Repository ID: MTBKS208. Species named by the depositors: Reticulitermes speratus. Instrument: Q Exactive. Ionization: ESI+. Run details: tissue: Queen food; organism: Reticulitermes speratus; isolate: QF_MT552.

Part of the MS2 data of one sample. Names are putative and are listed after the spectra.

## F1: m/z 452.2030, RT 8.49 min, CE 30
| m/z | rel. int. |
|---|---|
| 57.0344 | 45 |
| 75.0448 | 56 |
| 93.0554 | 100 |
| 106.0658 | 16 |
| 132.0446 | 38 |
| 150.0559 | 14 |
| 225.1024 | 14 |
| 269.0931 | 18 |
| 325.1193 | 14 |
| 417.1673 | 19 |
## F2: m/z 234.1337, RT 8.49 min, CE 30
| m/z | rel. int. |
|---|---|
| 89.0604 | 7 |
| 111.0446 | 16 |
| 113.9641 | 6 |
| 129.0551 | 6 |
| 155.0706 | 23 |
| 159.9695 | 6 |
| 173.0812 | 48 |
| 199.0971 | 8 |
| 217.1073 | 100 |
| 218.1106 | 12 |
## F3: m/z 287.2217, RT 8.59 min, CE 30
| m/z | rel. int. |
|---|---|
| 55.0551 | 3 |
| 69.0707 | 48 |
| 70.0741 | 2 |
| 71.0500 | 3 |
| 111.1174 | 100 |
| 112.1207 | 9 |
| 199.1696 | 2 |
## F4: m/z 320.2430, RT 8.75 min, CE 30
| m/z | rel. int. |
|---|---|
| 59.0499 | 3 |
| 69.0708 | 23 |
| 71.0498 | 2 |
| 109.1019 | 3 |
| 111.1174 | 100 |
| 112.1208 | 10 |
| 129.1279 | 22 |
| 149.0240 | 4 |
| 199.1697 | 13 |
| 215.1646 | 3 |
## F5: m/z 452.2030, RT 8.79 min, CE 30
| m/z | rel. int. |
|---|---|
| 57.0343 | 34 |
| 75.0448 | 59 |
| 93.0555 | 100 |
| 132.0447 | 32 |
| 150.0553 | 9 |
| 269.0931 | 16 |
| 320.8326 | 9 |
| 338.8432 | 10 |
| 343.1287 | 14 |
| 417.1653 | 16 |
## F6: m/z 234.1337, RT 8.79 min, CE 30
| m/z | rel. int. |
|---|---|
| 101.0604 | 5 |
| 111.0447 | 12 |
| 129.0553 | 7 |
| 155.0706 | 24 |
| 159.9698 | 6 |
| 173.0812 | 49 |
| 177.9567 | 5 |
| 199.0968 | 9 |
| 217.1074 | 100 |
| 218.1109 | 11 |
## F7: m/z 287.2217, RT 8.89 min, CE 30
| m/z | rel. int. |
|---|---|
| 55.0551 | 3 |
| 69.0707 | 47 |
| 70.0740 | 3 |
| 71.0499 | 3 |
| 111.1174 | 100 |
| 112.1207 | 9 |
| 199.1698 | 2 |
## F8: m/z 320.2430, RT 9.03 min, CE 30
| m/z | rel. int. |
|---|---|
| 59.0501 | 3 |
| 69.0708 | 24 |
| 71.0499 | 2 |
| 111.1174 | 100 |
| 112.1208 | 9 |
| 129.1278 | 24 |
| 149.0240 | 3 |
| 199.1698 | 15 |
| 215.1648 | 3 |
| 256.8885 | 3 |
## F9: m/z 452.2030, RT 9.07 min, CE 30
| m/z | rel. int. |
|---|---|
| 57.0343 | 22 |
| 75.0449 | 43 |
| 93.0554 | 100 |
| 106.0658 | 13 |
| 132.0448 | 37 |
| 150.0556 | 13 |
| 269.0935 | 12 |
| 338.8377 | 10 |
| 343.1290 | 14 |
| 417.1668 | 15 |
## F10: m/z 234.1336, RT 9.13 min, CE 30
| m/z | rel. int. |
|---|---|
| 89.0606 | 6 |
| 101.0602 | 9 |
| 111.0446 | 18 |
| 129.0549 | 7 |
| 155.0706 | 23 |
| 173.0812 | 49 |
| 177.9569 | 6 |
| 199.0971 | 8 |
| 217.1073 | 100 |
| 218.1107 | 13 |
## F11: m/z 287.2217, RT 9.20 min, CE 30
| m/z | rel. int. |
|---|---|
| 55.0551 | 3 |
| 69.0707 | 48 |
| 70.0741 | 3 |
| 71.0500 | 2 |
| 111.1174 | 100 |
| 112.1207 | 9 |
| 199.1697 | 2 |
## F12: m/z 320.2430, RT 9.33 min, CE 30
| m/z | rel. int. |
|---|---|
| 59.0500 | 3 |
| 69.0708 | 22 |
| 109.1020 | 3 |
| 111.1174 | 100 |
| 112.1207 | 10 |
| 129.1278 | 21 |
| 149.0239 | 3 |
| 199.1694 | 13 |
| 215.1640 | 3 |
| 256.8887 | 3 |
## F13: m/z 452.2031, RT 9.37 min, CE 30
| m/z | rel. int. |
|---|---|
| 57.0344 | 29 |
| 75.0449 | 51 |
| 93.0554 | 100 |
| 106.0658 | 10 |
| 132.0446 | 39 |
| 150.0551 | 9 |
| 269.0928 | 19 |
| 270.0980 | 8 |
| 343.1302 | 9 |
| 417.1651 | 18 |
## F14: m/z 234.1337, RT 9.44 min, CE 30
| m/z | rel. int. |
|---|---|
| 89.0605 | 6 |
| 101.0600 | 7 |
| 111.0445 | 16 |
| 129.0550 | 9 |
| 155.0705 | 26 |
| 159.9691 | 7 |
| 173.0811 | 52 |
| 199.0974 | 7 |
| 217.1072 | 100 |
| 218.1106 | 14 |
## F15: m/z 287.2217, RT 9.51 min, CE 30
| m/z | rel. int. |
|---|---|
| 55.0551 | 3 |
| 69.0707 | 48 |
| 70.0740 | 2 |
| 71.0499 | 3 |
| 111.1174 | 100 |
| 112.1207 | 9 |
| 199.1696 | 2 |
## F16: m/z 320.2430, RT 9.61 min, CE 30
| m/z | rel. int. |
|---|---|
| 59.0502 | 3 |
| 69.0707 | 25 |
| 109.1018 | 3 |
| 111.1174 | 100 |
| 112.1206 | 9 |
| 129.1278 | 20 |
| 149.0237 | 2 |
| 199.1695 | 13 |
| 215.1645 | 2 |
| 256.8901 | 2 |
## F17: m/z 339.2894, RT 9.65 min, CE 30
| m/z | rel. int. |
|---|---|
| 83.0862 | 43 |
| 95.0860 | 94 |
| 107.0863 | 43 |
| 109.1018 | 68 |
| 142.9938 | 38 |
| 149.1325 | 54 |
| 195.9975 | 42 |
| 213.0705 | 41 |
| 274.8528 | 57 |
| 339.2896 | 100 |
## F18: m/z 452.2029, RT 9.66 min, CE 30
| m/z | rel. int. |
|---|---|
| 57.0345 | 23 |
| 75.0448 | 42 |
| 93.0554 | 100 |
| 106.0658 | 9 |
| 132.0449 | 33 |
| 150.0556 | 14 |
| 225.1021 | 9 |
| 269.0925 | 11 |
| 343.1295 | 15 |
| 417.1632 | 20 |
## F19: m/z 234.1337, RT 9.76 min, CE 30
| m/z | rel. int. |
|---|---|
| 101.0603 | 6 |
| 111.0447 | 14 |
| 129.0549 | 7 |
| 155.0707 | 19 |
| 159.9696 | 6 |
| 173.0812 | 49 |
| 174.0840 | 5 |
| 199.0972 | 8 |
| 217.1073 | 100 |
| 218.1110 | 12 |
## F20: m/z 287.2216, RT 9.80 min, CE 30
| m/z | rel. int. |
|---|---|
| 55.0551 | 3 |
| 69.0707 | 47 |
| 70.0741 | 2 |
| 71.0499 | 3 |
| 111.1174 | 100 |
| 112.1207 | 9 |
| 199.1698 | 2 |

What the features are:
F1 (452.2030): C21H30N3O8+; most likely C21H26N2O8 as [M+NH4]+. No structure assigned. Class: Benzene and substituted derivatives.
Annotated peaks: 57.0344 C3H5O+; 75.0448 C3H7O2+; 93.0554 C3H9O3+; 106.0658 C7H8N+; 132.0446 C8H6NO+; 150.0559 C8H8NO2+; 225.1024 C14H13N2O+; 325.1193 C18H17N2O4+ (loss of C3H13NO4); 417.1673 C21H25N2O7+ (loss of H2O + NH3)
Chance of each structure for C21H26N2O8 [M+NH4]+: 0.21 O=C(Nc1ccc(Cc2ccc(NC(=O)OCC(O)CO)cc2)cc1)OCC(O)CO (in silico); 0.06 O=C(Nc1ccc(Cc2ccc(NC(=O)OC(CO)CO)cc2)cc1)OC(CO)CO; 0.73 none of these
F2 (234.1337): The ion is C10H20NO5+. Estimated probability 1.00.
Annotated peaks: 89.0604 C4H9O2+ (loss of C6H11NO3); 111.0446 C6H7O2+ (loss of C4H13NO3); 129.0551 C6H9O3+ (loss of C4H11NO2); 155.0706 C8H11O3+ (loss of C2H9NO2); 173.0812 C8H13O4+ (loss of C2H7NO); 199.0971 C10H15O4+ (loss of H2O + NH3); 217.1073 C10H17O5+ (loss of NH3)
F3 (287.2217): Best structure, with high confidence: 2,2,4-Trimethyl-1,3-pentadienol diisobutyrate, CC(C)C(=O)OCC(C)(C)C(OC(=O)C(C)C)C(C)C (C16H30O4, [M+H]+). Class: Carboxylic acids and derivatives.
Annotated peaks: 69.0707 C5H9+; 111.1174 C8H15+ (loss of C8H16O4)
Chance of each structure for C16H30O4 [M+H]+: 0.93 2,2,4-Trimethyl-1,3-pentadienol diisobutyrate, CC(C)C(=O)OCC(C)(C)C(OC(=O)C(C)C)C(C)C; 0.07 none of these
F4 (320.2430): C16H34NO5+; most likely C16H30O5 as [M+NH4]+. No structure assigned.
Annotated peaks: 69.0708 C5H9+; 111.1174 C8H15+; 129.1279 C8H17O+ (loss of C8H17NO4); 199.1697 C12H23O2+ (loss of C4H11NO3)
F5 (452.2030): C21H30N3O8+; most likely C21H26N2O8 as [M+NH4]+. No structure assigned. Class: Benzene and substituted derivatives. Estimated probability 0.94.
Annotated peaks: 57.0343 C3H5O+; 75.0448 C3H7O2+; 93.0555 C3H9O3+; 132.0447 C8H6NO+; 150.0553 C8H8NO2+
Chance of each structure for C21H26N2O8 [M+NH4]+: 0.21 O=C(Nc1ccc(Cc2ccc(NC(=O)OCC(O)CO)cc2)cc1)OCC(O)CO (in silico); 0.06 O=C(Nc1ccc(Cc2ccc(NC(=O)OC(CO)CO)cc2)cc1)OC(CO)CO; 0.73 none of these
F6 (234.1337): The ion is C10H20NO5+.
Annotated peaks: 101.0604 C5H9O2+ (loss of C5H11NO3); 111.0447 C6H7O2+ (loss of C4H13NO3); 129.0553 C6H9O3+ (loss of C4H11NO2); 155.0706 C8H11O3+ (loss of C2H9NO2); 173.0812 C8H13O4+ (loss of C2H7NO); 199.0968 C10H15O4+ (loss of H2O + NH3); 217.1074 C10H17O5+ (loss of NH3)
F7 (287.2217): [M+H]+ of 2,2,4-Trimethyl-1,3-pentadienol diisobutyrate (C16H30O4); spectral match. C(C)(C)C(=O)OC(C(C)C)C(C)(C)COC(=O)C(C)C. Class: Carboxylic acids and derivatives.
Annotated peaks: 55.0551 C4H7+; 69.0707 C5H9+; 71.0499 C4H7O+ from *C(=O)C(C)C; 111.1174 C8H15+ (loss of C8H16O4)
F8 (320.2430): C16H34NO5+; most likely C16H30O5 as [M+NH4]+. No structure assigned.
Annotated peaks: 69.0708 C5H9+; 111.1174 C8H15+; 129.1278 C8H17O+ (loss of C8H17NO4); 199.1698 C12H23O2+ (loss of C4H11NO3)
F9 (452.2030): C21H30N3O8+; most likely C21H26N2O8 as [M+NH4]+. No structure assigned. Class: Benzene and substituted derivatives.
Annotated peaks: 57.0343 C3H5O+; 75.0449 C3H7O2+; 93.0554 C3H9O3+; 106.0658 C7H8N+; 132.0448 C8H6NO+; 150.0556 C8H8NO2+; 343.1290 C18H19N2O5+ (loss of C3H11NO3); 417.1668 C21H25N2O7+ (loss of H2O + NH3)
Chance of each structure for C21H26N2O8 [M+NH4]+: 0.21 O=C(Nc1ccc(Cc2ccc(NC(=O)OCC(O)CO)cc2)cc1)OCC(O)CO (in silico); 0.06 O=C(Nc1ccc(Cc2ccc(NC(=O)OC(CO)CO)cc2)cc1)OC(CO)CO; 0.73 none of these
F10 (234.1336): The ion is C10H20NO5+. Estimated probability 1.00.
Annotated peaks: 89.0606 C4H9O2+ (loss of C6H11NO3); 101.0602 C5H9O2+ (loss of C5H11NO3); 111.0446 C6H7O2+ (loss of C4H13NO3); 129.0549 C6H9O3+ (loss of C4H11NO2); 155.0706 C8H11O3+ (loss of C2H9NO2); 173.0812 C8H13O4+ (loss of C2H7NO); 199.0971 C10H15O4+ (loss of H2O + NH3); 217.1073 C10H17O5+ (loss of NH3)
F11 (287.2217): Neutral formula C16H30O4 ([M+H]+); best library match 2,2,4-Trimethyl-1,3-pentadienol diisobutyrate, SMILES CC(C)C(=O)OCC(C)(C)C(OC(=O)C(C)C)C(C)C. (Organic acids and derivatives > Carboxylic acids and derivatives).
Annotated peaks: 55.0551 C4H7+; 69.0707 C5H9+; 71.0500 C4H7O+ from *C(=O)C(C)C; 111.1174 C8H15+ (loss of C8H16O4)
F12 (320.2430): C16H34NO5+; most likely C16H30O5 as [M+NH4]+. No structure assigned. Estimated probability 0.95.
Annotated peaks: 69.0708 C5H9+; 111.1174 C8H15+; 129.1278 C8H17O+ (loss of C8H17NO4); 199.1694 C12H23O2+ (loss of C4H11NO3)
F13 (452.2031): C21H30N3O8+; most likely C21H26N2O8 as [M+NH4]+. No structure assigned. Class: Benzene and substituted derivatives. Estimated probability 0.94.
Annotated peaks: 57.0344 C3H5O+; 75.0449 C3H7O2+; 93.0554 C3H9O3+; 106.0658 C7H8N+; 132.0446 C8H6NO+; 150.0551 C8H8NO2+; 343.1302 C18H19N2O5+ (loss of C3H11NO3)
Chance of each structure for C21H26N2O8 [M+NH4]+: 0.21 O=C(Nc1ccc(Cc2ccc(NC(=O)OCC(O)CO)cc2)cc1)OCC(O)CO (in silico); 0.06 O=C(Nc1ccc(Cc2ccc(NC(=O)OC(CO)CO)cc2)cc1)OC(CO)CO; 0.73 none of these
F14 (234.1337): The ion is C10H20NO5+. Estimated probability 1.00.
Annotated peaks: 89.0605 C4H9O2+ (loss of C6H11NO3); 101.0600 C5H9O2+ (loss of C5H11NO3); 111.0445 C6H7O2+ (loss of C4H13NO3); 129.0550 C6H9O3+ (loss of C4H11NO2); 155.0705 C8H11O3+ (loss of C2H9NO2); 173.0811 C8H13O4+ (loss of C2H7NO); 199.0974 C10H15O4+ (loss of H2O + NH3); 217.1072 C10H17O5+ (loss of NH3)
F15 (287.2217): Best structure, with high confidence: 2,2,4-Trimethyl-1,3-pentadienol diisobutyrate, CC(C)C(=O)OCC(C)(C)C(OC(=O)C(C)C)C(C)C (C16H30O4, [M+H]+). Class: Carboxylic acids and derivatives.
Annotated peaks: 69.0707 C5H9+; 111.1174 C8H15+ (loss of C8H16O4)
Chance of each structure for C16H30O4 [M+H]+: 0.93 2,2,4-Trimethyl-1,3-pentadienol diisobutyrate, CC(C)C(=O)OCC(C)(C)C(OC(=O)C(C)C)C(C)C; 0.07 none of these
F16 (320.2430): C16H34NO5+; most likely C16H30O5 as [M+NH4]+. No structure assigned. Estimated probability 0.96.
Annotated peaks: 69.0707 C5H9+; 111.1174 C8H15+; 129.1278 C8H17O+ (loss of C8H17NO4); 199.1695 C12H23O2+ (loss of C4H11NO3)
F17 (339.2894): The ion is C21H39O3+. Estimated probability 0.98.
Annotated peaks: 83.0862 C6H11+; 95.0860 C7H11+; 107.0863 C8H11+; 109.1018 C8H13+; 149.1325 C11H17+ (loss of C10H22O3); 339.2896 C21H39O3+ precursor
Chance of each structure for C21H38O3 [M+H]+: 0.11 Glycidyl oleate, CCCCCCCCC=CCCCCCCCC(=O)OCC1CO1; 0.89 none of these
F18 (452.2029): C21H30N3O8+; most likely C21H26N2O8 as [M+NH4]+. No structure assigned.
Annotated peaks: 57.0345 C3H5O+; 75.0448 C3H7O2+; 93.0554 C3H9O3+; 106.0658 C7H8N+; 132.0449 C8H6NO+; 150.0556 C8H8NO2+; 225.1021 C14H13N2O+; 343.1295 C18H19N2O5+ (loss of C3H11NO3)
Chance of each structure for C21H26N2O8 [M+NH4]+: 0.21 O=C(Nc1ccc(Cc2ccc(NC(=O)OCC(O)CO)cc2)cc1)OCC(O)CO (in silico); 0.06 O=C(Nc1ccc(Cc2ccc(NC(=O)OC(CO)CO)cc2)cc1)OC(CO)CO; 0.73 none of these
F19 (234.1337): The ion is C10H20NO5+.
Annotated peaks: 101.0603 C5H9O2+ (loss of C5H11NO3); 111.0447 C6H7O2+ (loss of C4H13NO3); 129.0549 C6H9O3+ (loss of C4H11NO2); 155.0707 C8H11O3+ (loss of C2H9NO2); 173.0812 C8H13O4+ (loss of C2H7NO); 199.0972 C10H15O4+ (loss of H2O + NH3); 217.1073 C10H17O5+ (loss of NH3)
F20 (287.2216): Best structure, with high confidence: 2,2,4-Trimethyl-1,3-pentadienol diisobutyrate, CC(C)C(=O)OCC(C)(C)C(OC(=O)C(C)C)C(C)C (C16H30O4, [M+H]+). Class: Carboxylic acids and derivatives. Estimated probability 0.93.
Annotated peaks: 69.0707 C5H9+; 111.1174 C8H15+ (loss of C8H16O4)
Chance of each structure for C16H30O4 [M+H]+: 0.93 2,2,4-Trimethyl-1,3-pentadienol diisobutyrate, CC(C)C(=O)OCC(C)(C)C(OC(=O)C(C)C)C(C)C; 0.07 none of these
